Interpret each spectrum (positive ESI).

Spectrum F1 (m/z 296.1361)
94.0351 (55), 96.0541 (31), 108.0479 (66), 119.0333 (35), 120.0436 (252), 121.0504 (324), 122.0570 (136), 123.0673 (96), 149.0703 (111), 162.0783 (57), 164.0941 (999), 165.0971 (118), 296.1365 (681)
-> Putatively N6,N6-Dimethyladenosine (C12H17N5O4, [M+H]+): N(C)(C)c1ncnc2c1ncn2C1OC(CO)C(O)C1O. Belongs to Nucleosides, nucleotides, and analogues > Purine nucleosides. Eluted at 4.7 min.
Assigned peaks: 96.0541 = C4H6N3+; 120.0436 = C7H6NO+; 149.0703 = C8H9N2O+; 296.1365 = precursor

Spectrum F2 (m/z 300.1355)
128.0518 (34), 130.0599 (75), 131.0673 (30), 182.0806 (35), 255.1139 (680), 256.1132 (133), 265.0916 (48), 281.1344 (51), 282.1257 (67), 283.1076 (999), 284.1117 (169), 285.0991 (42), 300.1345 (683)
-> Ion C16H18N3O3+, likely [M+H]+ of C16H17N3O3; structure open. Eluted at 6.2 min.
Assigned peaks: 130.0599 = C4H8N3O2+; 255.1139 = C15H15N2O2+; 283.1076 = C16H15N2O3+; 300.1345 = precursor

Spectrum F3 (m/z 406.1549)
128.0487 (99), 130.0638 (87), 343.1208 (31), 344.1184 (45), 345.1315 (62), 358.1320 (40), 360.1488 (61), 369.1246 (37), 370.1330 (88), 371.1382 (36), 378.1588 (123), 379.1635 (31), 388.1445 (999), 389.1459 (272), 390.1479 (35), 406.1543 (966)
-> Level 4: C16H17F2N9O2 | [M+H]+. Eluted at 14.0 min.
Assigned peaks: 130.0638 = C9H8N+; 344.1184 = C14H12F2N9+; 360.1488 = C15H16F2N9+; 370.1330 = C16H14F2N9+; 378.1588 = C15H18F2N9O+; 388.1445 = C16H16F2N9O+; 406.1543 = precursor

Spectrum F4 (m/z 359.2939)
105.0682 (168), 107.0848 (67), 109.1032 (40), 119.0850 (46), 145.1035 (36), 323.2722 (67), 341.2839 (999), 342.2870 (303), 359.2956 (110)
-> Ion formula C24H39O2+; adduct and structure open. Eluted at 14.0 min.
Assigned peaks: 105.0682 = C8H9+; 107.0848 = C8H11+; 119.0850 = C9H11+; 323.2722 = C24H35+; 341.2839 = C24H37O+; 359.2956 = precursor

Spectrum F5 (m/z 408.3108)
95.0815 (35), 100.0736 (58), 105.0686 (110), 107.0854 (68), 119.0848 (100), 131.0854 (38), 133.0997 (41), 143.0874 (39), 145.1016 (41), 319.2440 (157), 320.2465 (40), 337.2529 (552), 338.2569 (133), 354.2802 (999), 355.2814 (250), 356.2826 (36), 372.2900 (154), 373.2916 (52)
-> Ion formula C24H42NO4+; adduct and structure open. Likely class: Steroids and steroid derivatives. Eluted at 14.4 min.
Assigned peaks: 100.0736 = C5H10NO+; 105.0686 = C8H9+; 107.0854 = C8H11+; 119.0848 = C9H11+; 133.0997 = C10H13+; 145.1016 = C11H13+; 337.2529 = C24H33O+; 354.2802 = C24H36NO+; 372.2900 = C24H38NO2+

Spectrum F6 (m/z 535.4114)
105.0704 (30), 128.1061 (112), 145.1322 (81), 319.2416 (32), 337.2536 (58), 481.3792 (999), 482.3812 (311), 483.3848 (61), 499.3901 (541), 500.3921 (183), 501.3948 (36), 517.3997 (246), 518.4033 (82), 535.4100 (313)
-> Ion formula C31H55N2O5+; adduct and structure open. Likely class: Steroids and steroid derivatives. Eluted at 14.8 min.
Assigned peaks: 128.1061 = C7H14NO+; 145.1322 = C7H17N2O+; 481.3792 = C31H49N2O2+; 499.3901 = C31H51N2O3+; 517.3997 = C31H53N2O4+; 535.4100 = precursor

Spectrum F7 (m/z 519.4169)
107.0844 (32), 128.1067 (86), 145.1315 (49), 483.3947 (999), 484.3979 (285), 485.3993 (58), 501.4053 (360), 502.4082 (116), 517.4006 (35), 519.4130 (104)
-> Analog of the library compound (CC(CCC(=O)N(C)C)C1CCC2C3CCC4CC(O)CCC4(C)C3CC(O)C12C); mass difference +99.0684, +C5H9NO. Likely C31H54N2O4, observed as [M+H]+. The scaffold is a hypothesis. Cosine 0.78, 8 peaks. Eluted at 16.0 min.
Assigned peaks: 107.0844 = C8H11+; 128.1067 = C7H14NO+; 483.3947 = C31H51N2O2+; 501.4053 = C31H53N2O3+; 519.4130 = precursor

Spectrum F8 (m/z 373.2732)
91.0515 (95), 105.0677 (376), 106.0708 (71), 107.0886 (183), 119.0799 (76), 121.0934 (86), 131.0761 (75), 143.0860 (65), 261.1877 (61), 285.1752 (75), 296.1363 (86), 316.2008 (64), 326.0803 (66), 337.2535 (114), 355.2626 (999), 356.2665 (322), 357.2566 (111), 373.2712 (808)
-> Ion formula C24H37O3+; adduct and structure open. Likely class: Steroids and steroid derivatives. Eluted at 16.4 min.
Assigned peaks: 105.0677 = C8H9+; 143.0860 = C11H11+; 337.2535 = C24H33O+; 355.2626 = C24H35O2+; 373.2712 = precursor

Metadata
Organism: Bacillus tequilensis
Acquired on: micrOTOF-Q II
Preparation in this study: Cultivation in A1 liquid medium, ethyl acetate extraction, LC-MS on micrOTOF-Q II.
Material: bacterial culture extract
Extract: ethyl acetate
Strain: BRB-191
Method: micrOTOF-Q II
Medium: A1 liquid medium
Dataset: Marine Bacteria from Sao / Brazil
